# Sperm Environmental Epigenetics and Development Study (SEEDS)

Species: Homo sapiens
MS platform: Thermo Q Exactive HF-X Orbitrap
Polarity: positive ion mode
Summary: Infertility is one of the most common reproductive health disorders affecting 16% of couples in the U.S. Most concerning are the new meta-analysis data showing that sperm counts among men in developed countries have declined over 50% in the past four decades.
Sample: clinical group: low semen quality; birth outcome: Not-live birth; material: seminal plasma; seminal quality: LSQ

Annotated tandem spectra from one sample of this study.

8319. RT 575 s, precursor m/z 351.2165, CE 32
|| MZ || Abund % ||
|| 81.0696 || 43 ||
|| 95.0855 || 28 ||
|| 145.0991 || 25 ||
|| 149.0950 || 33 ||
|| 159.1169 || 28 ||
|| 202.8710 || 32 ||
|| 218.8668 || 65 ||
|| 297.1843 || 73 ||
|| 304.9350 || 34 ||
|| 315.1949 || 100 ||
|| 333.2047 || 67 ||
Composition C20H31O5+; not identified further.
Peak formulas, by exact mass: 81.0696: C6H9+ | 95.0855: C7H11+ | 159.1169: C12H15+ | 297.1843: C20H25O2+ | 315.1949: C20H27O3+

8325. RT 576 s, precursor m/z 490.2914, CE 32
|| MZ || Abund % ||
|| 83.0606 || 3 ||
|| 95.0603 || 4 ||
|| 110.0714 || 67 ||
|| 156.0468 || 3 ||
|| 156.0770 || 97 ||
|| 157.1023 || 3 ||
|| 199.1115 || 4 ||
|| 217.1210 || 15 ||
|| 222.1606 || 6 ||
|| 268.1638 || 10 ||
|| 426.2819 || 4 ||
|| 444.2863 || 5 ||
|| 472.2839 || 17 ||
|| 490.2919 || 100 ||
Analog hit: His-bMCA | CC(CCC(=O)NC(Cc1c[nH]cn1)C(=O)O)C1CCC2C3C(O)C(O)C4CC(O)CCC4(C)C3CCC12C | [M+H]+ | delta -56.0626 | -C4H8. Formula C26H39N3O6, [M+H]+. The link is tentative.
Peak formulas, by exact mass: 83.0606: C4H7N2+ | 95.0603: C5H7N2+ | 110.0714: C5H8N3+ | 156.0770: C6H10N3O2+ | 444.2863: C25H38N3O4+ | 490.2919: C26H40N3O6+ (precursor)

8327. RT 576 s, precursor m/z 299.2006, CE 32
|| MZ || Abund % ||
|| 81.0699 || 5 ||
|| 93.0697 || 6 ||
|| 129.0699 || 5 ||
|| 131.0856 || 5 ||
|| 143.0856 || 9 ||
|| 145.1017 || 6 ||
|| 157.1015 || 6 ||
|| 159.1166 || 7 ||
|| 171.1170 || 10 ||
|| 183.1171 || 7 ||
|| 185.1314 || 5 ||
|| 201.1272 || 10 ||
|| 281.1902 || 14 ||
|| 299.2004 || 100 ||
Composition C20H27O2+; not identified further.
Peak formulas, by exact mass: 81.0699: C6H9+ | 93.0697: C7H9+ | 129.0699: C10H9+ | 131.0856: C10H11+ | 143.0856: C11H11+ | 145.1017: C11H13+ | 157.1015: C12H13+ | 159.1166: C12H15+ | 171.1170: C13H15+ | 183.1171: C14H15+ | 201.1272: C14H17O+ | 281.1902: C20H25O+ | 299.2004: C20H27O2+ (precursor)
Chance of each structure for C20H30O4 [M+H-2H2O]+: Prostaglandin J2, CCCCCC(O)C=CC1C(=O)C=CC1CC=CCCCC(=O)O: 12% | other: 88%

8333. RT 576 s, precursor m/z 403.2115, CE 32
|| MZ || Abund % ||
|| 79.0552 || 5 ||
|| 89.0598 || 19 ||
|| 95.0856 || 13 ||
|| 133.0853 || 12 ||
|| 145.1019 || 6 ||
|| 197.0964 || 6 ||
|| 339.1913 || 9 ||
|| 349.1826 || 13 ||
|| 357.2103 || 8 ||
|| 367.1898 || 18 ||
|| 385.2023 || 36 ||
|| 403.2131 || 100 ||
Composition C23H31O6+; not identified further.
Peak formulas, by exact mass: 79.0552: C6H7+ | 95.0856: C7H11+ | 145.1019: C11H13+ | 197.0964: C14H13O+ | 367.1898: C23H27O4+ | 385.2023: C23H29O5+ | 403.2131: C23H31O6+ (precursor)

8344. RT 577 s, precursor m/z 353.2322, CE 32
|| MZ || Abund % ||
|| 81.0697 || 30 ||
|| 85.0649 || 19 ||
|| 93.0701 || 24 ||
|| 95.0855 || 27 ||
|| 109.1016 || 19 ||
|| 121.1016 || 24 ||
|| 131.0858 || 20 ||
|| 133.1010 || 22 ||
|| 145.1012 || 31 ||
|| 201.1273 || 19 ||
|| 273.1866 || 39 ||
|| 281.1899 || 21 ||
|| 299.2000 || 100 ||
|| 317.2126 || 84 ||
Composition C20H33O5+; not identified further.
Peak formulas, by exact mass: 81.0697: C6H9+ | 85.0649: C5H9O+ | 93.0701: C7H9+ | 95.0855: C7H11+ | 109.1016: C8H13+ | 121.1016: C9H13+ | 131.0858: C10H11+ | 133.1010: C10H13+ | 145.1012: C11H13+ | 281.1899: C20H25O+ | 299.2000: C20H27O2+

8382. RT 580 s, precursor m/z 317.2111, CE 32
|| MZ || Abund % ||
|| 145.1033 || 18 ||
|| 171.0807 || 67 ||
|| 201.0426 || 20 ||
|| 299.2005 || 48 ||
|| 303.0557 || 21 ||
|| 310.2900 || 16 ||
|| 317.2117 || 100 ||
Composition C20H29O3+; not identified further.
Peak formulas, by exact mass: 171.0807: C12H11O+ | 299.2005: C20H27O2+ | 317.2117: C20H29O3+ (precursor)
Chance of each structure for C20H28O3 [M+H]+: CC12C=CC(O)C(O)=C1C=CC1C2CCC2(C)C(CO)CCC12: 11% | CC(C)(O)c1ccc2c(c1)CCC1C(C)(C(=O)O)CCCC21C: 8% | other: 81%

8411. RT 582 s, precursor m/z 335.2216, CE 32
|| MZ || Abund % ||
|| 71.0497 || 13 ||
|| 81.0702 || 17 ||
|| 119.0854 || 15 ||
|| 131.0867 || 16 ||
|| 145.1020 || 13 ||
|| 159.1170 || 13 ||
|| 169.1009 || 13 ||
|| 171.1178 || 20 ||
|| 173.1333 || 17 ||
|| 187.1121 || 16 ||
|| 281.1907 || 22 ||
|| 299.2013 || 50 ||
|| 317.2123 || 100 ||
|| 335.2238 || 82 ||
Composition C20H31O4+; not identified further.
Peak formulas, by exact mass: 71.0497: C4H7O+ | 81.0702: C6H9+ | 119.0854: C9H11+ | 145.1020: C11H13+ | 159.1170: C12H15+ | 169.1009: C13H13+ | 171.1178: C13H15+ | 173.1333: C13H17+ | 187.1121: C13H15O+ | 281.1907: C20H25O+ | 299.2013: C20H27O2+ | 317.2123: C20H29O3+ | 335.2238: C20H31O4+ (precursor)

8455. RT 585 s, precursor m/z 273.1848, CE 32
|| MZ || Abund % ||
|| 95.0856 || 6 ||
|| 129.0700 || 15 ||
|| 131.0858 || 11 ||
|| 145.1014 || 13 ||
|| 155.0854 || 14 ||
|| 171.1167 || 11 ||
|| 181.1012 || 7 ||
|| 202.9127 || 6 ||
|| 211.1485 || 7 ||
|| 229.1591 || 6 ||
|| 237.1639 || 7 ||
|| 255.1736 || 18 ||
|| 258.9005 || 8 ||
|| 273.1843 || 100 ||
Composition C18H25O2+; not identified further.
Peak formulas, by exact mass: 95.0856: C7H11+ | 129.0700: C10H9+ | 131.0858: C10H11+ | 145.1014: C11H13+ | 155.0854: C12H11+ | 171.1167: C13H15+ | 211.1485: C16H19+ | 229.1591: C16H21O+ | 237.1639: C18H21+ | 255.1736: C18H23O+ | 273.1843: C18H25O2+ (precursor)

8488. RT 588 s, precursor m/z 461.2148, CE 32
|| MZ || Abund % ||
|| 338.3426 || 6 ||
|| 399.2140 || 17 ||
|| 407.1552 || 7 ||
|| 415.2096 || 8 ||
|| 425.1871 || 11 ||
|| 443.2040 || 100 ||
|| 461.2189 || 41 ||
Likely formula C23H34O8 ([M+Na]+, ion C23H34NaO8+).
Peak formulas, by exact mass: 399.2140: C22H32NaO5+ | 415.2096: C22H32NaO6+ | 443.2040: C23H32NaO7+ | 461.2189: C23H34NaO8+ (precursor)

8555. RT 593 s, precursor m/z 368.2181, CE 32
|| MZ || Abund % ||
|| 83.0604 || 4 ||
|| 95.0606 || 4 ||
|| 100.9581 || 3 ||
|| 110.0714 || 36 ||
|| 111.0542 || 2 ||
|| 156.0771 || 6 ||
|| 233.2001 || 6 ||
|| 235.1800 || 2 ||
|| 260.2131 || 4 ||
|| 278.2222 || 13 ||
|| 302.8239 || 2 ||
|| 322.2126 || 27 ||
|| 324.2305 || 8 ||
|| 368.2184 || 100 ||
Likely formula C18H29N3O5 ([M+H]+, ion C18H30N3O5+). Class: Carboxylic acids and derivatives.
Peak formulas, by exact mass: 83.0604: C4H7N2+ | 95.0606: C5H7N2+ | 110.0714: C5H8N3+ | 156.0771: C6H10N3O2+ | 235.1800: C14H23N2O+ | 260.2131: C16H26N3+ | 278.2222: C16H28N3O+ | 322.2126: C17H28N3O3+ | 368.2184: C18H30N3O5+ (precursor)
Chance of each structure for C18H29N3O5 [M+H]+: O=C(O)CCCCCCCCCCC(=O)NC(Cc1cnc[nH]1)C(=O)O (in silico): 18% | other: 82%

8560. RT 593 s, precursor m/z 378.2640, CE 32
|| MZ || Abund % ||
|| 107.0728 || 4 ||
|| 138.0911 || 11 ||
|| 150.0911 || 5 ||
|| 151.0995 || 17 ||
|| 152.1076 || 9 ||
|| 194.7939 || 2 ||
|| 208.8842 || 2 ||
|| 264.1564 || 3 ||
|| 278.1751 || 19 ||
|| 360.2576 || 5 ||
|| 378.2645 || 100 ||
Composition C22H36NO4+; not identified further.
Peak formulas, by exact mass: 107.0728: C7H9N+• | 138.0911: C8H12NO+ | 150.0911: C9H12NO+ | 151.0995: C9H13NO+• | 152.1076: C9H14NO+ | 278.1751: C16H24NO3+ | 378.2645: C22H36NO4+ (precursor)

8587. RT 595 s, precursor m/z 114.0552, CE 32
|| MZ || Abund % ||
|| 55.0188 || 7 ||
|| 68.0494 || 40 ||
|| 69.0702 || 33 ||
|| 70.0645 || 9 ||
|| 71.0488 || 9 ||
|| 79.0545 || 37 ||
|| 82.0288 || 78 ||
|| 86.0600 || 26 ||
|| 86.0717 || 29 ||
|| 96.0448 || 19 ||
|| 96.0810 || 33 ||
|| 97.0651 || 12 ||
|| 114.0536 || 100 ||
Likely formula C5H7NO2 ([M+H]+, ion C5H8NO2+).
Peak formulas, by exact mass: 55.0188: C3H3O+ | 68.0494: C4H6N+ | 70.0645: C4H8N+ | 71.0488: C4H7O+ | 82.0288: C4H4NO+ | 86.0600: C4H8NO+ | 96.0448: C5H6NO+
Chance of each structure for C5H7NO2 [M+H]+: N-Methylsuccinimide, CN1C(=O)CCC1=O: 12% | other: 88%

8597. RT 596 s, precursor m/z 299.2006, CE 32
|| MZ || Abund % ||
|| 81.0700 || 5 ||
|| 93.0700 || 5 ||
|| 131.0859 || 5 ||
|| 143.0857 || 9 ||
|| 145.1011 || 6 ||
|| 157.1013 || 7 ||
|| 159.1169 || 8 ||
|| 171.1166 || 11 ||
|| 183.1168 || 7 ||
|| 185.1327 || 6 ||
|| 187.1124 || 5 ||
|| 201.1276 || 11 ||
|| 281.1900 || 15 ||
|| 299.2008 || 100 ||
Composition C20H27O2+; not identified further.
Peak formulas, by exact mass: 81.0700: C6H9+ | 93.0700: C7H9+ | 131.0859: C10H11+ | 143.0857: C11H11+ | 145.1011: C11H13+ | 157.1013: C12H13+ | 159.1169: C12H15+ | 171.1166: C13H15+ | 183.1168: C14H15+ | 185.1327: C14H17+ | 187.1124: C13H15O+ | 201.1276: C14H17O+ | 281.1900: C20H25O+ | 299.2008: C20H27O2+ (precursor)

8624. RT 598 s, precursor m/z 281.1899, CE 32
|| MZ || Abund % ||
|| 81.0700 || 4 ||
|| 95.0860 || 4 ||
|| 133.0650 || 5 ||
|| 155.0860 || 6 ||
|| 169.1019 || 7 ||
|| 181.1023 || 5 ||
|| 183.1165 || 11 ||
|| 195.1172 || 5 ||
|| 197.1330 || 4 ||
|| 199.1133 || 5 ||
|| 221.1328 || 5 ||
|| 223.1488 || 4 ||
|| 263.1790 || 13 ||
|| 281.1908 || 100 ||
Composition C20H25O+; not identified further.
Peak formulas, by exact mass: 81.0700: C6H9+ | 95.0860: C7H11+ | 133.0650: C9H9O+ | 155.0860: C12H11+ | 169.1019: C13H13+ | 181.1023: C14H13+ | 183.1165: C14H15+ | 195.1172: C15H15+ | 197.1330: C15H17+ | 221.1328: C17H17+ | 223.1488: C17H19+ | 263.1790: C20H23+ | 281.1908: C20H25O+ (precursor)

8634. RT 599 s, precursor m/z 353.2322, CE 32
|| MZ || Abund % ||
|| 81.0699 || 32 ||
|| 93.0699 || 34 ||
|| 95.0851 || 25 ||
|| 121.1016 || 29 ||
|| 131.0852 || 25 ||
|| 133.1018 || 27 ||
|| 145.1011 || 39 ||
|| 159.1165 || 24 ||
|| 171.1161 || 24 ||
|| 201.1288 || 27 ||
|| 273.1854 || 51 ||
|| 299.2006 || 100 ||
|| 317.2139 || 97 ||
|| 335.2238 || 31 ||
Composition C20H33O5+; not identified further.
Peak formulas, by exact mass: 81.0699: C6H9+ | 93.0699: C7H9+ | 95.0851: C7H11+ | 121.1016: C9H13+ | 131.0852: C10H11+ | 133.1018: C10H13+ | 145.1011: C11H13+ | 159.1165: C12H15+ | 171.1161: C13H15+ | 273.1854: C18H25O2+ | 299.2006: C20H27O2+

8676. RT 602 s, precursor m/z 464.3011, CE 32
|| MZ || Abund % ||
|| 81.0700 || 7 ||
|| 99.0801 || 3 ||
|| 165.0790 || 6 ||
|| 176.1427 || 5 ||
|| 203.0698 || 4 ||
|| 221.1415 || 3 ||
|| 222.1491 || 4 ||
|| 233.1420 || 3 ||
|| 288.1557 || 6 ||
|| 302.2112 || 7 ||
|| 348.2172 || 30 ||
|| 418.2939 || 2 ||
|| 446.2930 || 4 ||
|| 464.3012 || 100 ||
Composition C26H42NO6+; not identified further.
Peak formulas, by exact mass: 81.0700: C6H9+ | 99.0801: C6H11O+ | 165.0790: C9H11NO2+• | 176.1427: C12H18N+ | 203.0698: C12H11O3+ | 221.1415: C13H19NO2+• | 222.1491: C13H20NO2+ | 233.1420: C14H19NO2+• | 302.2112: C19H28NO2+ | 348.2172: C20H30NO4+ | 464.3012: C26H42NO6+ (precursor)

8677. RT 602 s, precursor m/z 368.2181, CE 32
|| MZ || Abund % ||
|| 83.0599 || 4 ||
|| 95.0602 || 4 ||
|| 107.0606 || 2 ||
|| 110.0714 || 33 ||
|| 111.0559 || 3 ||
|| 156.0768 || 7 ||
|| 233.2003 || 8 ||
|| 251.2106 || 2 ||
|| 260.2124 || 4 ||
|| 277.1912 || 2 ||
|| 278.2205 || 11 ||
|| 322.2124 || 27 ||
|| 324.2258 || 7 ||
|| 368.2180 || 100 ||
Level 3: related to the [M+H]+ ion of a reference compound, CCCCCCCC(C)NC(Cc1cnc[nH]1)C(=O)O, with +C3H2O3 (+86.0004 Da). So [M+H]+ of C18H29N3O5. The link is tentative.
Peak formulas, by exact mass: 83.0599: C4H7N2+ | 95.0602: C5H7N2+ | 110.0714: C5H8N3+ | 156.0768: C6H10N3O2+ | 322.2124: C17H28N3O3+ | 368.2180: C18H30N3O5+ (precursor)

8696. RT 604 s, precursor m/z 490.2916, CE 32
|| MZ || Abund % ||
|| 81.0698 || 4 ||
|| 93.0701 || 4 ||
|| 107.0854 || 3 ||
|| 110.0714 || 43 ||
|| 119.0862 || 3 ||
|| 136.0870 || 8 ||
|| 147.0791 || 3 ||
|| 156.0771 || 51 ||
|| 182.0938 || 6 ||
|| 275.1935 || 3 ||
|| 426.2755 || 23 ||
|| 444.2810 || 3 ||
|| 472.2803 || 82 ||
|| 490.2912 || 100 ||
Composition C26H40N3O6+; not identified further.
Peak formulas, by exact mass: 81.0698: C6H9+ | 93.0701: C7H9+ | 107.0854: C8H11+ | 110.0714: C5H8N3+ | 119.0862: C9H11+ | 136.0870: C7H10N3+ | 156.0771: C6H10N3O2+ | 426.2755: C25H36N3O3+ | 472.2803: C26H38N3O5+ | 490.2912: C26H40N3O6+ (precursor)

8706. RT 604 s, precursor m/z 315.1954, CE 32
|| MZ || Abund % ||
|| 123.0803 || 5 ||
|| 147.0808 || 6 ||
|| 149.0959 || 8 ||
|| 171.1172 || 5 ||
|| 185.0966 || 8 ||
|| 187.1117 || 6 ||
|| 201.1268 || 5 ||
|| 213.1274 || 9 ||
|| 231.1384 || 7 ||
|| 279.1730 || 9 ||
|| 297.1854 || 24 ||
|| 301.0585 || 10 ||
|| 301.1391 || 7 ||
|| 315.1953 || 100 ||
Composition C20H27O3+; not identified further.
Peak formulas, by exact mass: 123.0803: C8H11O+ | 147.0808: C10H11O+ | 149.0959: C10H13O+ | 171.1172: C13H15+ | 185.0966: C13H13O+ | 187.1117: C13H15O+ | 201.1268: C14H17O+ | 213.1274: C15H17O+ | 231.1384: C15H19O2+ | 297.1854: C20H25O2+ | 315.1953: C20H27O3+ (precursor)
Chance of each structure for C20H28O4 [M+H-H2O]+: PGB3 (LMFA03010141), CCC=CCC(O)C=CC1=C(CC=CCCCC(=O)O)C(=O)CC1: 15% | other: 85%

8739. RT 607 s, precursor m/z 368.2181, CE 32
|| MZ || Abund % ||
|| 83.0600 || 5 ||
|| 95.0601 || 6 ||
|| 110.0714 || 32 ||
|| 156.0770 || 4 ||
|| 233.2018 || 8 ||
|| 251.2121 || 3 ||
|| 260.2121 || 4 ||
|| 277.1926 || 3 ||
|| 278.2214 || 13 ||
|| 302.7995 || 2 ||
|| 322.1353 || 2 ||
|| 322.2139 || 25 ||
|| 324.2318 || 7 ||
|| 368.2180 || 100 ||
Likely formula C18H29N3O5 ([M+H]+, ion C18H30N3O5+). Class: Carboxylic acids and derivatives.
Peak formulas, by exact mass: 83.0600: C4H7N2+ | 95.0601: C5H7N2+ | 110.0714: C5H8N3+ | 156.0770: C6H10N3O2+ | 233.2018: C15H25N2+ | 251.2121: C15H27N2O+ | 260.2121: C16H26N3+ | 322.2139: C17H28N3O3+ | 368.2180: C18H30N3O5+ (precursor)
Chance of each structure for C18H29N3O5 [M+H]+: O=C(O)CCCCCCCCCCC(=O)NC(Cc1cnc[nH]1)C(=O)O (in silico): 18% | other: 82%

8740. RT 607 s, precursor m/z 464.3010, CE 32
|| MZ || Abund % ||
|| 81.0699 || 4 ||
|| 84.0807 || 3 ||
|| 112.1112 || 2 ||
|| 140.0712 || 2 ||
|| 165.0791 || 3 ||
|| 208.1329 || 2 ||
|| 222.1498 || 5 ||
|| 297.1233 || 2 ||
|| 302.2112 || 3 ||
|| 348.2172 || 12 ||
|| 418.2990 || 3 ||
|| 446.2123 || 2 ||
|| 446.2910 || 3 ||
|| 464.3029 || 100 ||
Composition C26H42NO6+; not identified further.
Peak formulas, by exact mass: 81.0699: C6H9+ | 84.0807: C5H10N+ | 112.1112: C7H14N+ | 140.0712: C7H10NO2+ | 165.0791: C9H11NO2+• | 208.1329: C12H18NO2+ | 222.1498: C13H20NO2+ | 302.2112: C19H28NO2+ | 348.2172: C20H30NO4+ | 446.2910: C26H40NO5+ | 464.3029: C26H42NO6+ (precursor)

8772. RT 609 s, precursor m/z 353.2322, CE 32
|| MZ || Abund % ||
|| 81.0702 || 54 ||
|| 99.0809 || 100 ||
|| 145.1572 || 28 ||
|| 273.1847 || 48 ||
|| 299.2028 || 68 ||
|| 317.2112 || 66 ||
Composition C20H33O5+; not identified further.
Peak formulas, by exact mass: 81.0702: C6H9+ | 99.0809: C6H11O+ | 273.1847: C18H25O2+ | 317.2112: C20H29O3+
Chance of each structure: 15-keto Prostaglandin E1, CCCCCC(=O)C=CC1C(O)CC(=O)C1CCCCCCC(=O)O as [M+H]+: 30% | CCCCCC(O)C=CC1C(O)CC2COC(=CCCCC(=O)O)C21 as [M+H]+: 9% | 19R-Hydroxy-PGE1, CC(O)CCCC(O)C=CC1C(O)CC(=O)C1CCCCCCC(=O)O as [M+H-H2O]+: 4% | 20-hydroxy-PGF2alpha (LMFA03010029), O=C(O)CCCC=CCC1C(O)CC(O)C1C=CC(O)CCCCCO as [M+H-H2O]+: 3% | other: 54%

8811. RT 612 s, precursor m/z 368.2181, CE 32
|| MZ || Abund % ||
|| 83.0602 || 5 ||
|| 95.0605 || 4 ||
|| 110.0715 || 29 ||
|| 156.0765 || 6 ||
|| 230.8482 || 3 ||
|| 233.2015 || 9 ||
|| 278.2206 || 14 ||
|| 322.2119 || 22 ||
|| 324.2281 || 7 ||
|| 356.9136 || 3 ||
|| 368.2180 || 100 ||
Composition C18H30N3O5+; not identified further. Class: Carboxylic acids and derivatives.
Peak formulas, by exact mass: 83.0602: C4H7N2+ | 95.0605: C5H7N2+ | 110.0715: C5H8N3+ | 156.0765: C6H10N3O2+ | 233.2015: C15H25N2+ | 322.2119: C17H28N3O3+ | 324.2281: C17H30N3O3+ | 368.2180: C18H30N3O5+ (precursor)

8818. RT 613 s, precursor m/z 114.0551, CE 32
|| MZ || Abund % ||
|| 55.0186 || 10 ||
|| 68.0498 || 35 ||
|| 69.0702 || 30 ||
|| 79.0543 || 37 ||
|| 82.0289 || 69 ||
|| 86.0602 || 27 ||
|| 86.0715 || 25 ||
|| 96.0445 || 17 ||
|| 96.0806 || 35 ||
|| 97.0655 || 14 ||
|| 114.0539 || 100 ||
Likely formula C5H7NO2 ([M+H]+, ion C5H8NO2+).
Peak formulas, by exact mass: 55.0186: C3H3O+ | 68.0498: C4H6N+ | 82.0289: C4H4NO+ | 86.0602: C4H8NO+ | 96.0445: C5H6NO+ | 114.0539: C5H8NO2+ (precursor)
Chance of each structure for C5H7NO2 [M+H]+: N-Methylsuccinimide, CN1C(=O)CCC1=O: 12% | other: 88%

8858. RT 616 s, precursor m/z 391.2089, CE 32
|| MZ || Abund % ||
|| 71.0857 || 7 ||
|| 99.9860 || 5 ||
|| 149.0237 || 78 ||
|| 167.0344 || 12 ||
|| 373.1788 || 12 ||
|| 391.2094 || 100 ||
Likely formula C20H32O6 ([M+Na]+, ion C20H32NaO6+).
Peak formulas, by exact mass: 71.0857: C5H11+ | 149.0237: C8H5O3+ | 167.0344: C8H7O4+ | 391.2094: C20H32NaO6+ (precursor)
Chance of each structure for C20H32O6 [M+Na]+: Rhomotoxin, CC1(O)CC23CC(O)C4(O)C(C5OC5C4(C)C)C(C)(O)C2CCC1C3O: 26% | other: 74%

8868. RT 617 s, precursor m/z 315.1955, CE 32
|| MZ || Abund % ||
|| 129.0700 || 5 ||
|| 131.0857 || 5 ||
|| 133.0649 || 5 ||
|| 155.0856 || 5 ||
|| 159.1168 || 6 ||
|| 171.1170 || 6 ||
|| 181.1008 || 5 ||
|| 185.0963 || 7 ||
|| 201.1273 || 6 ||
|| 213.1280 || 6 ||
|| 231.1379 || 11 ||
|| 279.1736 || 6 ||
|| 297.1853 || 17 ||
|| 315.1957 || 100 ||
Composition C20H27O3+; not identified further.
Peak formulas, by exact mass: 129.0700: C10H9+ | 131.0857: C10H11+ | 133.0649: C9H9O+ | 155.0856: C12H11+ | 159.1168: C12H15+ | 171.1170: C13H15+ | 181.1008: C14H13+ | 185.0963: C13H13O+ | 201.1273: C14H17O+ | 213.1280: C15H17O+ | 231.1379: C15H19O2+ | 279.1736: C20H23O+ | 297.1853: C20H25O2+ | 315.1957: C20H27O3+ (precursor)

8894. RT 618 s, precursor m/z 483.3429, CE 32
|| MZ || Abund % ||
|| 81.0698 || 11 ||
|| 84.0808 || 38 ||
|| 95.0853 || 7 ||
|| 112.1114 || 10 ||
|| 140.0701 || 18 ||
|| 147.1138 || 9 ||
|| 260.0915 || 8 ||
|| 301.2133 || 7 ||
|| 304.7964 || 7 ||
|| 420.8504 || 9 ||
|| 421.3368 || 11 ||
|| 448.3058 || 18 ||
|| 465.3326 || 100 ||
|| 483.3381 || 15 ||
Composition C26H47N2O6+; not identified further.
Peak formulas, by exact mass: 81.0698: C6H9+ | 84.0808: C5H10N+ | 95.0853: C7H11+ | 112.1114: C7H14N+ | 140.0701: C7H10NO2+ | 147.1138: C6H15N2O2+ | 260.0915: C14H14NO4+ | 301.2133: C15H29N2O4+ | 448.3058: C26H42NO5+ | 465.3326: C26H45N2O5+ | 483.3381: C26H47N2O6+ (precursor)

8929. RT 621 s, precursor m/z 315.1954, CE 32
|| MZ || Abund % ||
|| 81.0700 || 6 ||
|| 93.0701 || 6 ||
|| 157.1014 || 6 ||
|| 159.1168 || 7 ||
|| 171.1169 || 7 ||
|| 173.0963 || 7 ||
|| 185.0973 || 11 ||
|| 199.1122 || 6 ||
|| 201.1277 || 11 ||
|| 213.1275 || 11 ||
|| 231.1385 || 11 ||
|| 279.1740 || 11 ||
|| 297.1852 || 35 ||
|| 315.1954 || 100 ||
Composition C20H27O3+; not identified further.
Peak formulas, by exact mass: 81.0700: C6H9+ | 93.0701: C7H9+ | 157.1014: C12H13+ | 159.1168: C12H15+ | 171.1169: C13H15+ | 173.0963: C12H13O+ | 199.1122: C14H15O+ | 201.1277: C14H17O+ | 213.1275: C15H17O+ | 231.1385: C15H19O2+ | 279.1740: C20H23O+ | 297.1852: C20H25O2+ | 315.1954: C20H27O3+ (precursor)

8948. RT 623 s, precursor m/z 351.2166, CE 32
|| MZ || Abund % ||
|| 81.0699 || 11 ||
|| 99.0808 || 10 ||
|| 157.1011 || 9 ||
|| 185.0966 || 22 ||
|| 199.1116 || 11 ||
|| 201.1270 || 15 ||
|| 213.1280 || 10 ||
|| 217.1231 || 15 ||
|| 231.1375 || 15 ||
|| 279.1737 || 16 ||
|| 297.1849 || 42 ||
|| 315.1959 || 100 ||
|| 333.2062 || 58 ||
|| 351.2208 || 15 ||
Likely formula C20H30O5 ([M+H]+, ion C20H31O5+).
Peak formulas, by exact mass: 81.0699: C6H9+ | 99.0808: C6H11O+ | 157.1011: C12H13+ | 185.0966: C13H13O+ | 201.1270: C14H17O+ | 217.1231: C14H17O2+ | 231.1375: C15H19O2+ | 279.1737: C20H23O+ | 297.1849: C20H25O2+ | 315.1959: C20H27O3+ | 333.2062: C20H29O4+ | 351.2208: C20H31O5+ (precursor)
Chance of each structure for C20H30O5 [M+H]+: 19-hydroxy-PGB2, CC(O)CCCC(O)C=CC1=C(CC=CCCCC(=O)O)C(=O)CC1: 12% | other: 88%

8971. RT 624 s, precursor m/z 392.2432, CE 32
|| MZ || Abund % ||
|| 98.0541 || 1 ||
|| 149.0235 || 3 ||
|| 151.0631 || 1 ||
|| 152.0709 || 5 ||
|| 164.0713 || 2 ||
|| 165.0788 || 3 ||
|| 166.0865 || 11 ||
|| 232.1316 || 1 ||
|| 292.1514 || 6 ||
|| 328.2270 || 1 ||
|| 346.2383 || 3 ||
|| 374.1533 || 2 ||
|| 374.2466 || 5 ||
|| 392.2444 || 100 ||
Composition C22H34NO5+; not identified further.
Peak formulas, by exact mass: 149.0235: C8H5O3+ | 151.0631: C8H9NO2+• | 152.0709: C8H10NO2+ | 164.0713: C9H10NO2+ | 165.0788: C9H11NO2+• | 166.0865: C9H12NO2+ | 328.2270: C21H30NO2+ | 346.2383: C21H32NO3+ | 392.2444: C22H34NO5+ (precursor)

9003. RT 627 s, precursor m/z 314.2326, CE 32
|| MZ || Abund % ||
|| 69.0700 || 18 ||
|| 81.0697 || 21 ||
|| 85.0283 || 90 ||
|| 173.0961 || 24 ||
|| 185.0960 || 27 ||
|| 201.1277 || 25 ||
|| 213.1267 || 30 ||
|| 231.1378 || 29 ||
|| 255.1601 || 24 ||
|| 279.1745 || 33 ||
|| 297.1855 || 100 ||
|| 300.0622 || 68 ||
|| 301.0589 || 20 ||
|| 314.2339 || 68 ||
Level 3: CAR 10:1 | C17H31NO4 | [M+H]+.
Peak formulas, by exact mass: 69.0700: C5H9+ | 81.0697: C6H9+ | 85.0283: C4H5O2+ | 201.1277: C14H17O+ | 255.1601: C14H23O4+ | 314.2339: C17H32NO4+ (precursor)

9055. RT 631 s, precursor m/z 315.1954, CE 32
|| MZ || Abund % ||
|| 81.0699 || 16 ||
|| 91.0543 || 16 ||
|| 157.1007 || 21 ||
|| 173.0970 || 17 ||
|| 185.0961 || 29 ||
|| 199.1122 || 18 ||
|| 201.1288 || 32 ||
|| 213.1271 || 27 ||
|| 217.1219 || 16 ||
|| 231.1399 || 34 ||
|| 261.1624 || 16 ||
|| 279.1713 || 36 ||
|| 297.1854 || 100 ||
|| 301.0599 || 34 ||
Composition C20H27O3+; not identified further.
Peak formulas, by exact mass: 81.0699: C6H9+ | 91.0543: C7H7+ | 157.1007: C12H13+ | 173.0970: C12H13O+ | 185.0961: C13H13O+ | 199.1122: C14H15O+ | 213.1271: C15H17O+ | 217.1219: C14H17O2+ | 297.1854: C20H25O2+
Chance of each structure for C20H28O4 [M+H-H2O]+: PGB3 (LMFA03010141), CCC=CCC(O)C=CC1=C(CC=CCCCC(=O)O)C(=O)CC1: 15% | other: 85%

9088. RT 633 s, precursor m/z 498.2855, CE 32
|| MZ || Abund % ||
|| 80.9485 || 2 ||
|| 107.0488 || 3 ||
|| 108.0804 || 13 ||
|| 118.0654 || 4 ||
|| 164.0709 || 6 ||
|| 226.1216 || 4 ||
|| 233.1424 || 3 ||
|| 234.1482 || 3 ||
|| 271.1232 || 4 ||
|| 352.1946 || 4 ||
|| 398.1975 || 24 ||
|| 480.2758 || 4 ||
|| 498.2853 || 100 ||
Composition C29H40NO6+; not identified further. Class: Carboxylic acids and derivatives.
Peak formulas, by exact mass: 107.0488: C7H7O+ | 108.0804: C7H10N+ | 118.0654: C8H8N+ | 164.0709: C9H10NO2+ | 234.1482: C14H20NO2+ | 398.1975: C23H28NO5+ | 480.2758: C29H38NO5+ | 498.2853: C29H40NO6+ (precursor)
